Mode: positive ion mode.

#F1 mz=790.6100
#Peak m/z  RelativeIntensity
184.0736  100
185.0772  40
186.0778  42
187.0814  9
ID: No confident match or formula. Eluted at 20.9 min.

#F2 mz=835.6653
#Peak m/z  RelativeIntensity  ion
146.9822  13  C2H5NaO4P+
652.6022  100
653.6061  29
776.5953  34  C44H84NNaO6P+ (C3H9N lost)
777.5988  10
ID: Likely formula C47H93N2O6P ([M+Na]+, ion C47H93N2NaO6P+). Estimated probability 0.96. Eluted at 23.0 min.

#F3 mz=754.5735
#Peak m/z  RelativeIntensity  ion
93.0697  3
95.0854  7  C7H11+
109.1012  4  C8H13+
121.1013  4
294.3159  11  C20H40N+
363.2901  100  C23H39O3+
392.2931  18
ID: Ion formula C43H81NO7P+; adduct and structure open. Estimated probability 1.00. Eluted at 22.4 min.

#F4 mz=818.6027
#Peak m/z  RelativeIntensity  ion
146.9821  58  C2H5NaO4P+
613.5568  27  C41H73O3+
635.5385  83
759.5308  100  C43H77NaO7P+ (C3H9N lost)
760.5363  4
818.6061  5  C46H86NNaO7P+ (precursor)
ID: Likely formula C46H86NO7P ([M+Na]+, ion C46H86NNaO7P+). Estimated probability 0.99. Eluted at 21.7 min.

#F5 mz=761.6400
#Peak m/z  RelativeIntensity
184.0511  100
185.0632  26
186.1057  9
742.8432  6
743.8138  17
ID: Not annotated. Eluted at 22.2 min.

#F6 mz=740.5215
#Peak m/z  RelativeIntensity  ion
91.0540  7  C7H7+
93.0696  4  C7H9+
95.0853  11  C7H11+
97.1009  3
105.0698  6  C8H9+
107.0855  4
109.1011  8  C8H13+
117.0698  3
119.0854  10  C9H11+
121.1012  4  C9H13+
123.1168  5  C9H15+
131.0856  4
133.1012  8  C10H13+
145.1015  3
147.1167  4
184.0737  4
203.1796  14  C15H23+
239.2372  8  C16H31O+
269.2265  4
282.2793  3
313.2740  89  C19H37O3+
330.2793  9  C22H36NO+
361.2747  4
367.2843  7  C22H39O4+
599.5038  100  C39H67O4+
ID: phosphatidylethanolamine; PE 36:4; C41H74NO8P; [M+H]+. Sum composition; the individual chains are not resolved. Eluted at 19.2 min.

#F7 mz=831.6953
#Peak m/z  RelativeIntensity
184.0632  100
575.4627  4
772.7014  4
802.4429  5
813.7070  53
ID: Not annotated. Eluted at 22.7 min.

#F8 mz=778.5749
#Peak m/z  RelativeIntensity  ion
91.0540  16  C7H7+
93.0697  16  C7H9+
95.0854  18  C7H11+
97.1010  8  C7H13+
99.1167  7  C7H15+
105.0698  13  C8H9+
107.0854  11  C8H11+
109.1013  9  C8H13+
113.1325  6  C8H17+
117.0699  10  C9H9+
119.0855  17  C9H11+
121.1012  12  C9H13+
129.0699  5  C10H9+
131.0857  16  C10H11+
133.1013  15  C10H13+
135.1169  6  C10H15+
143.0857  5  C11H11+
145.1013  11  C11H13+
147.1170  9  C11H15+
157.1013  6  C12H13+
159.1169  8  C12H15+
161.1327  6  C12H17+
171.1172  5  C13H15+
173.1326  5  C13H17+
184.0735  41  C5H15NO4P+
294.3156  8  C20H40N+
354.2796  53  C24H36NO+
369.2798  7  C25H37O2+
386.2773  4
387.2898  55  C25H39O3+
389.3057  31  C25H41O3+
390.2773  5  C20H41NO4P+
392.2933  11
425.3051  5  C28H41O3+
637.5559  100  C43H73O3+
778.5751  5  C45H81NO7P+ (precursor)
ID: Ion formula C45H81NO7P+; adduct and structure open. Estimated probability 1.00. Eluted at 21.7 min.

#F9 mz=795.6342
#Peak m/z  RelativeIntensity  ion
146.9820  13  C2H5NaO4P+
612.5698  100
736.5624  43  C41H80NNaO6P+ (C3H9N lost)
795.6371  3  C44H89N2NaO6P+ (precursor)
ID: Likely formula C44H89N2O6P ([M+Na]+, ion C44H89N2NaO6P+). Class: Sphingolipids. Estimated probability 0.93. Eluted at 22.8 min.

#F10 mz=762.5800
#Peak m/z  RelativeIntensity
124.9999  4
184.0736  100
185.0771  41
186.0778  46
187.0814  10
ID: Unknown. Eluted at 18.9 min.

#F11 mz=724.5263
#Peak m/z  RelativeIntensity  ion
93.0698  8  C7H9+
95.0854  10  C7H11+
97.0647  4
105.0699  9  C8H9+
107.0856  8  C8H11+
109.1013  5  C8H13+
117.0700  6  C9H9+
119.0857  15  C9H11+
121.1013  9  C9H13+
129.0549  11  C6H9O3+
131.0858  7  C10H11+
133.1014  10  C10H13+
135.1171  5  C10H15+
145.1015  5  C11H13+
147.1172  6  C11H15+
157.1014  6  C12H13+
159.1170  3
161.1328  4  C12H17+
171.1172  5  C13H15+
175.1483  4  C13H19+
185.1329  4  C14H17+
203.1799  21  C15H23+
266.2848  22  C18H36N+
269.2267  9  C20H29+
361.2744  100  C23H37O3+
364.2617  39  C18H39NO4P+
ID: Ion formula C41H75NO7P+; adduct and structure open. Estimated probability 1.00. Eluted at 20.2 min.

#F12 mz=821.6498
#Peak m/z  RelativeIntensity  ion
146.9820  11  C2H5NaO4P+
598.5928  3
638.5850  100
762.5778  30  C43H82NNaO6P+ (C3H9N lost)
ID: Likely formula C46H91N2O6P ([M+Na]+, ion C46H91N2NaO6P+). Estimated probability 0.98. Eluted at 22.8 min.

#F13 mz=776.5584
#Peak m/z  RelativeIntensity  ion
91.0540  7  C7H7+
93.0697  8  C7H9+
95.0853  5  C7H11+
105.0698  6  C8H9+
107.0855  5  C8H11+
117.0700  4
119.0856  7  C9H11+
121.1012  4  C9H13+
131.0857  6  C10H11+
133.1013  6  C10H13+
145.1013  5  C11H13+
159.1170  3
184.0736  28  C5H15NO4P+
185.0772  5
294.3157  15  C20H40N+
385.2744  100  C25H37O3+
392.2928  25  C20H43NO4P+
ID: Ion formula C45H79NO7P+; adduct and structure open. Class: Glycerophospholipids. Estimated probability 1.00. Eluted at 21.5 min.

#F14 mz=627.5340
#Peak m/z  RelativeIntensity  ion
91.0540  25  C7H7+
93.0697  16  C7H9+
95.0853  39  C7H11+
97.0645  5  C6H9O+
97.1010  12  C7H13+
105.0697  21  C8H9+
107.0855  10  C8H11+
109.1011  23  C8H13+
111.1168  6  C8H15+
117.0699  9  C9H9+
119.0855  29  C9H11+
121.1012  11  C9H13+
123.0805  3
123.1169  11  C9H15+
129.0704  4
131.0857  11  C10H11+
133.1013  24  C10H13+
135.1169  5  C10H15+
137.1328  6  C10H17+
143.0857  4  C11H11+
145.1012  8  C11H13+
147.1171  10  C11H15+
157.1013  7  C12H13+
159.1169  4
161.1324  7  C12H17+
171.1171  5  C13H15+
175.1483  4  C13H19+
185.1325  4
203.1796  22  C15H23+
267.2688  5  C18H35O+
269.2277  4  C20H29+
285.2789  4
341.3054  100  C21H41O3+
395.3159  10  C24H43O4+
627.5345  27  C41H71O4+ (precursor)
ID: Likely formula C41H72O5 ([M+H-H2O]+, ion C41H71O4+). Class: Glycerolipids. Estimated probability 0.95. Eluted at 21.0 min.

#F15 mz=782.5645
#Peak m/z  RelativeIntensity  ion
146.9819  100  C2H5NaO4P+
184.0734  18
441.2452  3
467.2523  8  C23H41NaO6P+
504.1610  3
577.5205  44  C37H69O4+
599.5011  70
723.4935  20  C39H73NaO8P+ (C3H9N lost)
782.5645  7  C42H82NNaO8P+ (precursor)
ID: [M+Na]+ of PC 34:1, C42H82NO8P. Estimated probability 0.96. Eluted at 20.5 min.

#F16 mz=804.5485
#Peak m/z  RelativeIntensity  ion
146.9819  40  C2H5NaO4P+
184.0735  4
313.2741  7  C19H37O3+
489.2379  4  C25H39NaO6P+
599.5040  15
621.4860  100
745.4789  17  C41H71NaO8P+ (C3H9N lost)
804.5508  5  C44H80NNaO8P+ (precursor)
ID: Likely formula C44H80NO8P ([M+Na]+, ion C44H80NNaO8P+). Estimated probability 0.95. Eluted at 18.8 min.

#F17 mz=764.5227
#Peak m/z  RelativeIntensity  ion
91.0539  6  C7H7+
93.0696  7  C7H9+
95.0852  12  C7H11+
105.0698  6  C8H9+
107.0857  7  C8H11+
109.1007  11  C8H13+
117.0701  11  C9H9+
119.0859  9  C9H11+
121.1014  5  C9H13+
125.0204  3
131.0859  9  C10H11+
135.1175  3
145.1021  8  C11H13+
147.1182  3
159.1167  5  C12H15+
184.0732  28  C5H15NO4P+
201.1632  5  C15H21+
239.2372  6  C16H31O+
262.2527  7  C18H32N+
277.3386  3
313.2736  13  C19H37O3+
354.2824  10
565.6257  3
623.5038  100  C41H67O4+
666.5438  4  C43H72NO4+ (H3PO4 lost)
ID: Ion formula C43H75NO8P+; adduct and structure open. Estimated probability 1.00. Eluted at 18.7 min.

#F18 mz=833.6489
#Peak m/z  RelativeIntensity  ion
146.9821  10  C2H5NaO4P+
610.5939  3
650.5860  100
651.5940  4
774.5784  25  C44H82NNaO6P+ (C3H9N lost)
ID: Likely formula C47H91N2O6P ([M+Na]+, ion C47H91N2NaO6P+). Class: Sphingolipids. Estimated probability 1.00. Eluted at 22.2 min.

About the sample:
Organism or sample type: Homo sapiens
MS platform: LTQ Velos ETD
This injection: clinical group: reference population, no known metabolic disease; method: LC-MS/MS lipidomics positive mode; material: blood plasma
Study: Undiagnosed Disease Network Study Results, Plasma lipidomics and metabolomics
Tags: metabolomics, lipidomics, rare disease, undiagnosed diseases, plasma
